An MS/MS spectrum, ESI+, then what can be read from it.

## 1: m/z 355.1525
Tall (above 33% of base peak): m/z 211.075 [C14H11O2+]	237.090 [C16H13O2+]	253.121 [C17H17O2+]
Medium (8-33%): m/z 131.049 [C9H7O+]	132.057 [C9H8O+•]	161.096 [C11H13O+]	199.075 [C13H11O2+]	241.085 [C15H13O3+]	249.186	253.086 [C16H13O3+]	255.210	273.221
Short (below 8%): m/z 95.086 [C7H11+]	103.075 [C5H11O2+]	107.085 [C8H11+]	118.078	147.117 [C11H15+]	176.120	187.149 [C14H19+]	212.079	288.316	295.129
Annotation: Ion formula C21H23O5+; adduct and structure open. Eluted at 8.8 min.

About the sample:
Organisms in the study include: Bacteria, Fungi
Mass spectrometer: Q Exactive Plus
Setting: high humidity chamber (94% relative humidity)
Material: building material coupon swab
Title: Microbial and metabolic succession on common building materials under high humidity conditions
Tags: metabolomics, built environment
